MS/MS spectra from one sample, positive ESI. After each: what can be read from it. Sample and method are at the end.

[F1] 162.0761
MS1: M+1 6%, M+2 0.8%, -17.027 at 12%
84.0442 999 "C4H6NO+"
56.0487 383 "C3H6N+"
41.0398 67 "C3H5+"
116.0704 24
85.0313 12
99.0443 12
Annotation: C6H12NO4+; most likely C6H11NO4 as [M+H]+. No structure assigned. tR 4.7 min.
Possible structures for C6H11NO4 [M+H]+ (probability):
- Glutamic acid gamma methyl ester, COC(=O)CCC(N)C(=O)O (0.43)
- methyl glutamate, COC(=O)C(N)CCC(=O)O (0.06)
- other (0.51)

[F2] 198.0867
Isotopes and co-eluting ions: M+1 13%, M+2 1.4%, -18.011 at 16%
96.0549 999 "C4H6N3+"
138.0645 931 "C6H8N3O+"
69.0484 69
110.0715 69 "C5H8N3+"
43.0174 46 "C2H3O+"
156.0810 46
162.0659 46 "C8H8N3O+"
68.0525 23
69.0390 23
120.0477 23
134.0732 23
156.0670 23
Annotation: C8H12N3O3+; most likely C8H11N3O3 as [M+H]+. No structure assigned. tR 4.7 min.
Possible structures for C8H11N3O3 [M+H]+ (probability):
- 3-(2-acetamido-1H-imidazol-5-yl)propanoic acid, CC(=O)Nc1ncc(CCC(=O)O)[nH]1 (0.19)
- CC(=O)Nc1nc[nH]c1CCC(=O)O (in silico) (0.03)
- other (0.78)

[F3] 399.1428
250.0913 999
136.0607 659
97.0310 401
102.0540 301 "C4H8NO2+"
250.0735 201
40.9597 100
56.0550 100
69.0309 100
74.0554 100
97.0214 100
111.0422 100
145.0238 100 "C4H5N2O4+"
178.0576 100
207.9955 100
270.0018 100
298.0788 100
298.0982 100 "C11H16N5O3S+"
Annotation: Composition C15H23N6O5S+; not identified further. tR 4.7 min.

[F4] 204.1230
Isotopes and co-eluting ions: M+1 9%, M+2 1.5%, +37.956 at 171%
85.0275 999 "C4H5O2+ acylcarnitine marker"
60.0807 60 "C3H10N+ protonated trimethylamine"
57.0324 32 "C3H5O+"
43.0165 16 "C2H3O+"
144.0981 15
84.0791 13
Annotation: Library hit: Acetylcarnitine; C9H17NO4; [M+H]+; O=C(C)OC(CC(=O)[O-])C[N+](C)(C)C. Lipid shorthand: CAR 2:0. tR 5.0 min.

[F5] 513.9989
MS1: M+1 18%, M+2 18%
191.9838 999
193.9749 619 "CH2F2NO8+"
205.9599 464
194.0062 155
344.9962 155 "C10H15BrFO7+"
345.0719 155
347.0299 155
358.9923 155 "C11H14BrF2O6+"
360.9626 155
Annotation: Level 4: C13H19BrF2NO13+. tR 5.1 min.

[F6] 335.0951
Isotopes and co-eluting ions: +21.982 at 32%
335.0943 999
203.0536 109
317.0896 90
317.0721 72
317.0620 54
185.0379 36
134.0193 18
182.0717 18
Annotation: No confident match or formula. tR 5.6 min.

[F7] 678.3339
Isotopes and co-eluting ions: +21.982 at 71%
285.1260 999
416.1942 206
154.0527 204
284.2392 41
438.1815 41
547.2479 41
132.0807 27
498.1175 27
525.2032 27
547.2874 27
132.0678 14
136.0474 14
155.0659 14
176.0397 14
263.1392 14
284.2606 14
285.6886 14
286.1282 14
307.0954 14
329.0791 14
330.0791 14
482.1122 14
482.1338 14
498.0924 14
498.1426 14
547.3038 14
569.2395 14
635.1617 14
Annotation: No confident match or formula. tR 5.6 min.

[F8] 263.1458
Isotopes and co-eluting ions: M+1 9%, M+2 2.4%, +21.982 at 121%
132.0759 999 "C4H10N3O2+"
90.0545 406 "C3H8NO2+"
44.0493 50 "C2H6N+"
Annotation: Composition C8H19N6O4+; not identified further. tR 5.6 min.

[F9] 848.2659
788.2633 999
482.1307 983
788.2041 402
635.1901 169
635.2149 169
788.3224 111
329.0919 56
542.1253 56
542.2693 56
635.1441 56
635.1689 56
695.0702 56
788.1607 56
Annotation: No annotation. tR 5.6 min.

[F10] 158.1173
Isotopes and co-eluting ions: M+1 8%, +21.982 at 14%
58.0663 999 "C3H8N+"
158.1204 999
84.0776 749
71.0535 500
72.0806 500 "C4H10N+"
70.0597 250
98.0955 250 "C6H12N+"
Annotation: Composition C8H16NO2+; not identified further. tR 5.7 min.

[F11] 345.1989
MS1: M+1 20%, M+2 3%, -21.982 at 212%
184.0929 999 "C7H15NNaO3+"
125.0218 815
162.1140 52
102.0936 17
104.9819 17
135.0054 17
Annotation: Composition C14H30N2NaO6+; not identified further. Another ion of the same compound would help confirm this. tR 5.7 min.

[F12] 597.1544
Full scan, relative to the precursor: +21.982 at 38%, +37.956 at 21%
268.1023 999
136.0623 618
462.1087 601
330.0667 270
250.0956 216
330.0463 216
348.0667 216
97.0282 162 "C5H5O2+"
309.0392 162
181.0476 108
348.0824 108
444.0818 108
456.0929 108
232.0742 54
352.0419 54
444.0907 54
455.0911 54
456.1079 54
461.0369 54
461.0490 54
478.0454 54 "C16H13N7O9P+"
580.2562 54
Annotation: C20H26N10O10P+; most likely C20H25N10O10P as [M+H]+. No structure assigned. tR 5.7 min.
Possible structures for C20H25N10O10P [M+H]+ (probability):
- Nc1ncnc2c1ncn2C1OC(COP(=O)(O)OC2C(CO)OC(n3cnc4c(N)ncnc43)C2O)C(O)C1O (0.46)
- Nc1ncnc2c1ncn2C1OC(COP(=O)(O)OC2C(O)C(CO)OC2n2cnc3c(N)ncnc32)C(O)C1O (0.18)
- Nc1ncnc2c1ncn2C1OC(COP(=O)(O)OCC2OC(n3cnc4c(N)ncnc43)C(O)C2O)C(O)C1O (0.03)
- Nc1ncnc2c1ncn2C1OC(CO)C(OP(=O)(O)OC2C(CO)OC(n3cnc4c(N)ncnc43)C2O)C1O (0.03)
- other (0.30)

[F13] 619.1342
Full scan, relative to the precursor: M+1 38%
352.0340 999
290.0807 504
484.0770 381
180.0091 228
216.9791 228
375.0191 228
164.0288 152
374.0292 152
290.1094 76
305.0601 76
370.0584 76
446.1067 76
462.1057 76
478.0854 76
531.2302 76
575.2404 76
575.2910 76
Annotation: C20H25N10NaO10P+; most likely C20H25N10O10P as [M+Na]+. No structure assigned. Class: Purine nucleotides. Another ion of the same compound would help confirm this. tR 5.8 min.

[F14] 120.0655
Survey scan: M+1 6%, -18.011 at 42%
56.0496 999 "C3H6N+"
74.0589 201 "C3H8NO+"
57.0323 199 "C3H5O+"
46.0286 24
Annotation: C4H10NO3+; most likely C4H9NO3 as [M+H]+. No structure assigned. tR 5.8 min.
Possible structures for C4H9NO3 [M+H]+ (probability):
- threonine, CC(O)C(N)C(=O)O (0.49)
- N-(1,1-dihydroxypropan-2-yl)formamide, CC(NC=O)C(O)O (0.04)
- N-(1,2-dihydroxypropyl)formamide, CC(O)C(O)NC=O (0.03)
- other (0.44)

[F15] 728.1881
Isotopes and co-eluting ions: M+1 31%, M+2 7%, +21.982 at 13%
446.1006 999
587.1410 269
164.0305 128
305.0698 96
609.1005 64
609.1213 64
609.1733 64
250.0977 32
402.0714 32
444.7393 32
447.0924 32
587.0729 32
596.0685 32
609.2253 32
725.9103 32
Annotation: Unknown. tR 5.8 min.

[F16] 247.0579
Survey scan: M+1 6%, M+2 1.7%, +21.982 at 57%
98.9841 999 "H4O4P+"
80.9732 49 "H2O3P+"
57.0334 39
75.0417 21
173.0269 16
Annotation: Composition C6H16O8P+; not identified further. tR 5.8 min.
Possible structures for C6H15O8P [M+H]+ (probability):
- glycero-3-phospho-(1'-glycerol), O=P(O)(OCC(O)CO)OCC(O)CO (0.22)
- O=P(O)(OCC(O)CO)OC(CO)CO (0.05)
- other (0.73)

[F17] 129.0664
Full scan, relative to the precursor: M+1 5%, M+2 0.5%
83.0602 999 "C4H7N2+"
56.0486 307 "C3H6N+"
66.0343 81 "C4H4N+"
43.0422 21
42.0350 16
Annotation: Composition C5H9N2O2+; not identified further. tR 5.8 min.
Possible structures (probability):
- Glutamine, NC(=O)CCC(N)C(=O)O as [M+H-H2O]+ (0.30)
- 2-Amino-4-cyanobutanoic acid, N#CCCC(N)C(=O)O as [M+H]+ (0.17)
- 5-amino-3,4-dihydro-2H-pyrrole-2-carboxylic acid, NC1=NC(C(=O)O)CC1 as [M+H]+ (0.06)
- other (0.47)

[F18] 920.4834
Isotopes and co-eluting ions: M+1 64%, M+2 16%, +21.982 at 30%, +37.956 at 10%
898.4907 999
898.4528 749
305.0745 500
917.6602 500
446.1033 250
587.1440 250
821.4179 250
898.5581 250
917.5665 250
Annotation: Unassigned. tR 5.8 min.

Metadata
Organism: Homo sapiens
Acquired on: ABI Sciex 6600 TripleTOF
Sample: genotype: wild type; strain: PLC/PRF/5 (PLC) hepatocellular carcinoma cell line; material: Cultured cells; chromatography: HILIC; ACQUITY UPLC BEH Amide (100 x 2.1mm,1.7um)
Title: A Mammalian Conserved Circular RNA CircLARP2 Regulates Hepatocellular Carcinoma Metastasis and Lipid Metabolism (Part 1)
